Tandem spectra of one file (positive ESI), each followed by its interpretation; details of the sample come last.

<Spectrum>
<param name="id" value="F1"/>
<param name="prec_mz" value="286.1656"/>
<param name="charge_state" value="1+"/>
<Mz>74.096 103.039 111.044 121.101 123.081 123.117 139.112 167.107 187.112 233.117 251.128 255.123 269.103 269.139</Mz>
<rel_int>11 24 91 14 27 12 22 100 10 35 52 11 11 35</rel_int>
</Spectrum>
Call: Ion formula C14H24NO5+; adduct and structure open. It comes off at 232 s.
Assigned peaks: 103.039 C4H7O3+; 111.044 C6H7O2+; 121.101 C9H13+; 123.081 C8H11O+; 123.117 C9H15+; 139.112 C9H15O+; 167.107 C10H15O2+; 187.112 C13H15O+; 233.117 C14H17O3+; 251.128 C14H19O4+; 255.123 C13H19O5+; 269.139 C14H21O5+

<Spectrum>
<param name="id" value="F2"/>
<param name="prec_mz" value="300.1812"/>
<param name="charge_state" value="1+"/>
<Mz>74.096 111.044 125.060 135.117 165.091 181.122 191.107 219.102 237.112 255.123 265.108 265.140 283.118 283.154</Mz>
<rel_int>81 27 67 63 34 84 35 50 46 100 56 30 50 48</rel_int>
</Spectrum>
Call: Ion formula C15H26NO5+; adduct and structure open. It comes off at 232 s.
Assigned peaks: 111.044 C6H7O2+; 125.060 C7H9O2+; 135.117 C10H15+; 165.091 C10H13O2+; 181.122 C11H17O2+; 191.107 C12H15O2+; 219.102 C13H15O3+; 237.112 C13H17O4+; 255.123 C13H19O5+; 283.154 C15H23O5+

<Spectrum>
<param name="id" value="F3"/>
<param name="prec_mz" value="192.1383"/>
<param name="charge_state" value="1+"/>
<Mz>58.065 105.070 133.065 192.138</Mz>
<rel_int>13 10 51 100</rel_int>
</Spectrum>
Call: Ion formula C12H18NO+; adduct and structure open. It comes off at 236 s.
Ranked candidates for C12H18NO [M]+: (4-acetylphenyl)methyl-trimethylazanium, CC(=O)c1ccc(C[N+](C)(C)C)cc1 (30%); something else (70%)
Assigned peaks: 58.065 C3H8N+; 105.070 C8H9+; 133.065 C9H9O+; 192.138 C12H18NO+ precursor

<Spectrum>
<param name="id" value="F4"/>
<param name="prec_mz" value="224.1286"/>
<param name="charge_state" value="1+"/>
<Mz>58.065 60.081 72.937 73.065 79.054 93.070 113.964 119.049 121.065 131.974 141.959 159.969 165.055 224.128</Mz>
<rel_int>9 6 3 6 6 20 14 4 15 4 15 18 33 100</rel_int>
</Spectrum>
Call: Ion formula C12H18NO3+; adduct and structure open. It comes off at 237 s.
Assigned peaks: 58.065 C3H8N+; 60.081 C3H10N+; 73.065 C4H9O+; 79.054 C6H7+; 93.070 C7H9+; 119.049 C8H7O+; 121.065 C8H9O+; 165.055 C9H9O3+; 224.128 C12H18NO3+ precursor

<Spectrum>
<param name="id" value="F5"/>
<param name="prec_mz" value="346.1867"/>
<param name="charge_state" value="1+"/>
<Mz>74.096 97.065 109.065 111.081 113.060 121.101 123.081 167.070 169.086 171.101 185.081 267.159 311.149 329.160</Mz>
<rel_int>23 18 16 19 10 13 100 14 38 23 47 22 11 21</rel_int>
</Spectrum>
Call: Ion formula C16H28NO7+; adduct and structure open. It comes off at 239 s.
Assigned peaks: 97.065 C6H9O+; 109.065 C7H9O+; 111.081 C7H11O+; 113.060 C6H9O2+; 121.101 C9H13+; 123.081 C8H11O+; 167.070 C9H11O3+; 169.086 C9H13O3+; 171.101 C9H15O3+; 185.081 C9H13O4+; 267.159 C15H23O4+; 311.149 C16H23O6+; 329.160 C16H25O7+

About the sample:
Species named by the depositors: Cyanobacteria
Mass spectrometer: Q Exactive
Study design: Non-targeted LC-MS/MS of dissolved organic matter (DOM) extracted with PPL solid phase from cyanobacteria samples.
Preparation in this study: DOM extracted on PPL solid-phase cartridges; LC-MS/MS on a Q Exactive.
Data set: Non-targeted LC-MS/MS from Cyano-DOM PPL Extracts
